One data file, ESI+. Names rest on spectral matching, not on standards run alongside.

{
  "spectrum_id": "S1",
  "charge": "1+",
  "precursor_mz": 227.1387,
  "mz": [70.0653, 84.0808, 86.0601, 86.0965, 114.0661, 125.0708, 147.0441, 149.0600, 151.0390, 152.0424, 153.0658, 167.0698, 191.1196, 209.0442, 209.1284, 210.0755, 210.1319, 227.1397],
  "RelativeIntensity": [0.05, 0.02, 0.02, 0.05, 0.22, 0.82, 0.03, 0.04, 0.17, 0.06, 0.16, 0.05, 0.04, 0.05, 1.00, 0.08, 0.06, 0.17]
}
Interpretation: Ion C11H19N2O3+, likely [M+H]+ of C11H18N2O3; structure open. Retention time: 69 s.
Peak formulas, by exact mass: 70.0653 C4H8N+ | 86.0965 C5H12N+ | 125.0708 C6H9N2O+ | 153.0658 C7H9N2O2+ (C4H10O lost) | 167.0698 C9H11O3+ (C2H8N2 lost) | 209.1284 C11H17N2O2+ (H2O lost) | 227.1397 C11H19N2O3+ (precursor)
Candidates for C11H18N2O3 [M+H]+, with the chance of each: cyclo(2-Hydroxy-Pro-Leu), CC(C)CC1NC(=O)C2(O)CCCN2C1=O (7%) | Cyclo-(L-Pro-4-OH-Leu), CC(C)(O)CC1NC(=O)C2CCCN2C1=O (6%) | other (87%)

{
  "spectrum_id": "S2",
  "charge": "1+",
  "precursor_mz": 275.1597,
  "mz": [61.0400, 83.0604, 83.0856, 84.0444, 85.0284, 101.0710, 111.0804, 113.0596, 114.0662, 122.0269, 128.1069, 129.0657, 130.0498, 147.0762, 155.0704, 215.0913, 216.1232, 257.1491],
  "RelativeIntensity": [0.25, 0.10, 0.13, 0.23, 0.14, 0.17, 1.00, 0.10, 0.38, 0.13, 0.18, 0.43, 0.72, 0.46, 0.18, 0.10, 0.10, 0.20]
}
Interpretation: Ion C12H23N2O5+, likely [M+H]+ of C12H22N2O5; structure open. Retention time: 69 s.
Peak formulas, by exact mass: 83.0604 C4H7N2+ | 83.0856 C6H11+ | 84.0444 C4H6NO+ | 85.0284 C4H5O2+ | 101.0710 C4H9N2O+ | 111.0804 C7H11O+ | 113.0596 C6H9O2+ | 128.1069 C7H14NO+ | 129.0657 C5H9N2O2+ | 130.0498 C5H8NO3+ | 147.0762 C5H11N2O3+ | 155.0704 C8H11O3+ | 215.0913 C10H15O5+ (C2H8N2 lost) | 216.1232 C10H18NO4+ (C2H5NO lost) | 257.1491 C12H21N2O4+ (H2O lost)
Candidates for C12H22N2O5 [M+H]+, with the chance of each: N(2)-(3-hydroxy-3-methylhexanoyl)-glutamine, CCCC(C)(O)CC(=O)NC(CCC(N)=O)C(=O)O (6%) | 5-amino-2-(3-hydroxyheptanoylamino)-5-oxopentanoic acid, CCCCC(O)CC(=O)NC(CCC(N)=O)C(=O)O (in silico) (4%) | other (90%)

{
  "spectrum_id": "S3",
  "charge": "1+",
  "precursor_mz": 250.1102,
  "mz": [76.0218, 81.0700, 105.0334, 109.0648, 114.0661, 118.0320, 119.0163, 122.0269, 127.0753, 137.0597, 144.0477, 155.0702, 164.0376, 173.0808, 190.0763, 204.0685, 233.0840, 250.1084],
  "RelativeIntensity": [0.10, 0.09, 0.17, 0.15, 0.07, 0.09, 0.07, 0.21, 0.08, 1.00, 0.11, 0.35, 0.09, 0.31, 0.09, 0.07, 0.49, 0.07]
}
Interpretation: Best ion formula, uncertain: C10H20NO4S+. Retention time: 70 s.
Peak formulas, by exact mass: 76.0218 C2H6NS+ | 81.0700 C6H9+ | 105.0334 C7H5O+ | 109.0648 C7H9O+ | 118.0320 C4H8NOS+ | 119.0163 C4H7O2S+ | 122.0269 C3H8NO2S+ | 127.0753 C7H11O2+ | 137.0597 C8H9O2+ | 144.0477 C6H10NOS+ | 155.0702 C8H11O3+ (C2H9NOS lost) | 164.0376 C5H10NO3S+ (C5H10O lost) | 173.0808 C8H13O4+ (C2H7NS lost) | 204.0685 C8H14NO3S+ (C2H6O lost) | 233.0840 C10H17O4S+ (NH3 lost) | 250.1084 C10H20NO4S+ (precursor)

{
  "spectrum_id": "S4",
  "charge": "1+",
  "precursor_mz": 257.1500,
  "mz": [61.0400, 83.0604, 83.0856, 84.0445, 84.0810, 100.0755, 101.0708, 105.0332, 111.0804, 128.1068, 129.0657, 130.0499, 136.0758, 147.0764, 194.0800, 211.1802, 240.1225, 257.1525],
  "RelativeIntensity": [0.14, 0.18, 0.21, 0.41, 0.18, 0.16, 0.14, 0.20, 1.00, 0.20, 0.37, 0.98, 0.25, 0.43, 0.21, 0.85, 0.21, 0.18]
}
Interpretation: Ion C12H21N2O4+, likely [M+H]+ of C12H20N2O4; structure open. Retention time: 71 s.
Peak formulas, by exact mass: 83.0604 C4H7N2+ | 83.0856 C6H11+ | 84.0445 C4H6NO+ | 84.0810 C5H10N+ | 100.0755 C5H10NO+ | 101.0708 C4H9N2O+ | 105.0332 C7H5O+ | 111.0804 C7H11O+ | 128.1068 C7H14NO+ | 129.0657 C5H9N2O2+ | 130.0499 C5H8NO3+ | 136.0758 C8H10NO+ | 147.0764 C5H11N2O3+ | 240.1225 C12H18NO4+ (NH3 lost) | 257.1525 C12H21N2O4+ (precursor)

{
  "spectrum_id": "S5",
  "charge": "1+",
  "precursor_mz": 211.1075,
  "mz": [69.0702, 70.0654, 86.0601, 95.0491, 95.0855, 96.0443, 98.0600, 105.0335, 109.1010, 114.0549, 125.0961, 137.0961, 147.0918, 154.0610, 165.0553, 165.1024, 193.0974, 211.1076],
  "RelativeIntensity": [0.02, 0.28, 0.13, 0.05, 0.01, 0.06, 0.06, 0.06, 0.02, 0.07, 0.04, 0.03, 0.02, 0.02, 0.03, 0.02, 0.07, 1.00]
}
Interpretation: The ion is C10H15N2O3+. Class: Carboxylic acids and derivatives. Retention time: 72 s.
Peak formulas, by exact mass: 69.0702 C5H9+ | 70.0654 C4H8N+ | 86.0601 C4H8NO+ | 95.0491 C6H7O+ | 95.0855 C7H11+ | 96.0443 C5H6NO+ | 98.0600 C5H8NO+ | 105.0335 C7H5O+ | 109.1010 C8H13+ | 114.0549 C5H8NO2+ (C5H7NO lost) | 125.0961 C8H13O+ (C2H2N2O2 lost) | 137.0961 C9H13O+ (CH2N2O2 lost) | 147.0918 C9H11N2+ (CH2O2 + H2O lost) | 165.0553 C9H9O3+ (CH6N2 lost) | 165.1024 C9H13N2O+ (CH2O2 lost) | 193.0974 C10H13N2O2+ (H2O lost) | 211.1076 C10H15N2O3+ (precursor)

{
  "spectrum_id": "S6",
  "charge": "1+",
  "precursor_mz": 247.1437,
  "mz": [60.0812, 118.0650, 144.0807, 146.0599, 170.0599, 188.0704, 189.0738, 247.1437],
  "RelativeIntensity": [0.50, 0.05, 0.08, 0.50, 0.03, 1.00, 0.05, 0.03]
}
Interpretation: Level 2: Hypaphorine | C14H18N2O2 | [M+H]+ | C[N+](C)(C)C(Cc1c[nH]c2ccccc12)C(=O)[O-] Regioisomers cannot be ruled out by MS2. Belongs to Carboxylic acids and derivatives. Retention time: 72 s.
Peak formulas, by exact mass: 60.0812 C3H10N+ protonated trimethylamine | 118.0650 C8H8N+ (piece *c1c[nH]c2ccccc12) | 144.0807 C10H10N+ | 146.0599 C9H8NO+ | 170.0599 C11H8NO+ (C3H11NO lost) | 188.0704 C11H10NO2+ (C3H9N lost) | 247.1437 C14H19N2O2+ (precursor)

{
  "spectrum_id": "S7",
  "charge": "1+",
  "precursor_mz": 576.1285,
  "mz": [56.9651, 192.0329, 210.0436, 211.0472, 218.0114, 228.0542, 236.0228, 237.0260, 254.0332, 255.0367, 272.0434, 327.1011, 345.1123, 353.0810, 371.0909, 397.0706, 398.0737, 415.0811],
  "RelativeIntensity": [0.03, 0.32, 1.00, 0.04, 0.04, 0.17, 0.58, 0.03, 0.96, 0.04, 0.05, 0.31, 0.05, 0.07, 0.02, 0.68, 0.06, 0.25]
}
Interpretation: No annotation. Retention time: 72 s.

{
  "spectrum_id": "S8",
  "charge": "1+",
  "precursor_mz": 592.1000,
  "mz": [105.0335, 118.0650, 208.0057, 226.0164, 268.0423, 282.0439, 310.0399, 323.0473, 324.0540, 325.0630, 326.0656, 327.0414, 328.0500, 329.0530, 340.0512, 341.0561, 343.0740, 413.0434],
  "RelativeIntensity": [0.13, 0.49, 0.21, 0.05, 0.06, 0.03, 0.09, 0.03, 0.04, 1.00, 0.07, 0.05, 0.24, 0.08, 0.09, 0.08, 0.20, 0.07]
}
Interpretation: Unknown. Retention time: 73 s.

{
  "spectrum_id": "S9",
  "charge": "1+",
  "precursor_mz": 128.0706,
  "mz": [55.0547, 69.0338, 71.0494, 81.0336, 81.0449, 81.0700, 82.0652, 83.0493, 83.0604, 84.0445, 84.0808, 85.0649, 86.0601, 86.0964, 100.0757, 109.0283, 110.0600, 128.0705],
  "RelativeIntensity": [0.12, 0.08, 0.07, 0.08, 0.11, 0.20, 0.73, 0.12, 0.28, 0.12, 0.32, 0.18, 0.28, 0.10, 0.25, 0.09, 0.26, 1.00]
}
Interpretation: The ion is C6H10NO2+. Retention time: 73 s.
Peak formulas, by exact mass: 55.0547 C4H7+ (C2H3NO2 lost) | 69.0338 C4H5O+ (C2H5NO lost) | 71.0494 C4H7O+ (C2H3NO lost) | 81.0336 C5H5O+ (CH5NO lost) | 82.0652 C5H8N+ (CH2O2 lost) | 83.0493 C5H7O+ (CH3NO lost) | 84.0445 C4H6NO+ (C2H4O lost) | 84.0808 C5H10N+ (CO2 lost) | 85.0649 C5H9O+ (HNCO lost) | 86.0601 C4H8NO+ (C2H2O lost) | 100.0757 C5H10NO+ (CO lost) | 110.0600 C6H8NO+ (H2O lost) | 128.0705 C6H10NO2+ (precursor)
Candidates for C6H11NO3 [M+H-H2O]+, with the chance of each: Allysine, NC(CCCC=O)C(=O)O (14%) | other (86%)

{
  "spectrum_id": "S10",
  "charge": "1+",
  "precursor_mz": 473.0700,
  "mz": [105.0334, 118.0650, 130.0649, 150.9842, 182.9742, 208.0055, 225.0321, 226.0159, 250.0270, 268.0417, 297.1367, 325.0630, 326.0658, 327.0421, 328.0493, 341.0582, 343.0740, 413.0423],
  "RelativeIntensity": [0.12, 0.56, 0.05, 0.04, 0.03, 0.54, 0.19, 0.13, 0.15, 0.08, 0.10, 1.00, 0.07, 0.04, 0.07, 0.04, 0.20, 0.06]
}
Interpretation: Not annotated. Retention time: 74 s.

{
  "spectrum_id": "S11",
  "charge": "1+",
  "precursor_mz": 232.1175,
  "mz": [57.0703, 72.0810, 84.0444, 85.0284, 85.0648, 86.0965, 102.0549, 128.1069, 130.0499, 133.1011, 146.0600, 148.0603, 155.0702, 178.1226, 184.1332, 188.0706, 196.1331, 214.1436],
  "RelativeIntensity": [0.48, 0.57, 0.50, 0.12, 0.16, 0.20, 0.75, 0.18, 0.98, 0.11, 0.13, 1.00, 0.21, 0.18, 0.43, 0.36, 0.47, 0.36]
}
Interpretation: Ion C10H18NO5+, likely [M+H]+ of C10H17NO5; structure open. Class: Carboxylic acids and derivatives. Retention time: 74 s.
Peak formulas, by exact mass: 57.0703 C4H9+ | 72.0810 C4H10N+ | 84.0444 C4H6NO+ | 85.0284 C4H5O2+ | 85.0648 C5H9O+ | 86.0965 C5H12N+ | 102.0549 C4H8NO2+ | 128.1069 C7H14NO+ | 130.0499 C5H8NO3+ | 146.0600 C9H8NO+ (CH10O4 lost) | 148.0603 C5H10NO4+ (C5H8O lost) | 155.0702 C8H11O3+ (C2H7NO2 lost)
Candidates for C10H17NO5 [M+H]+, with the chance of each: CC(C)CC(=O)NC(CCC(=O)O)C(=O)O (26%) | Glu-C5:0, CCCCC(=O)NC(CCC(=O)O)C(=O)O (in silico) (9%) | 2-(2-methylbutanoylamino)pentanedioic acid, CCC(C)C(=O)NC(CCC(=O)O)C(=O)O (4%) | other (61%)

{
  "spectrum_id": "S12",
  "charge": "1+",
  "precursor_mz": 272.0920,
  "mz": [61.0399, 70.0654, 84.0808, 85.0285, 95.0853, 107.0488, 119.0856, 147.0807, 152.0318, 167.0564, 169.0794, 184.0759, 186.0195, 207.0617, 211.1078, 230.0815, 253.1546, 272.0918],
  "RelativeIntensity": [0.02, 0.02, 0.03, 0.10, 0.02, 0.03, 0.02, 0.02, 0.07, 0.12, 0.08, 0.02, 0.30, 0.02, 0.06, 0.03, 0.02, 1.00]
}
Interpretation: Ion C10H19NNaO4S+, likely [M+Na]+ of C10H19NO4S; structure open. Class: Carboxylic acids and derivatives. Retention time: 75 s.
Peak formulas, by exact mass: 70.0654 C4H8N+ | 84.0808 C5H10N+ | 85.0285 C4H5O2+ | 95.0853 C7H11+ | 107.0488 C7H7O+ | 119.0856 C9H11+ | 147.0807 C10H11O+ | 152.0318 C5H7NNaO3+ | 184.0759 C7H15NNaOS+ (C3H4O3 lost) | 186.0195 C5H9NNaO3S+ (C5H10O lost) | 230.0815 C8H17NNaO3S+ (C2H2O lost) | 272.0918 C10H19NNaO4S+ (precursor)
Candidates for C10H19NO4S [M+Na]+, with the chance of each: N-acetylfelinine*, CC(=O)NC(CSC(C)(C)CCO)C(=O)O (29%) | other (71%)

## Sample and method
Organism or sample type: Homo sapiens
Acquired on: Q Exactive
Preparation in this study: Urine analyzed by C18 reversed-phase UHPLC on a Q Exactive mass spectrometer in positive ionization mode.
Run details: method: C18 RP-UHPLC positive mode, Q Exactive; clinical group: type 1 diabetes; material: urine
Project: SEED Grants - - Urine
Tags: GNPS, Urine, SEED Grants, Metabolomics
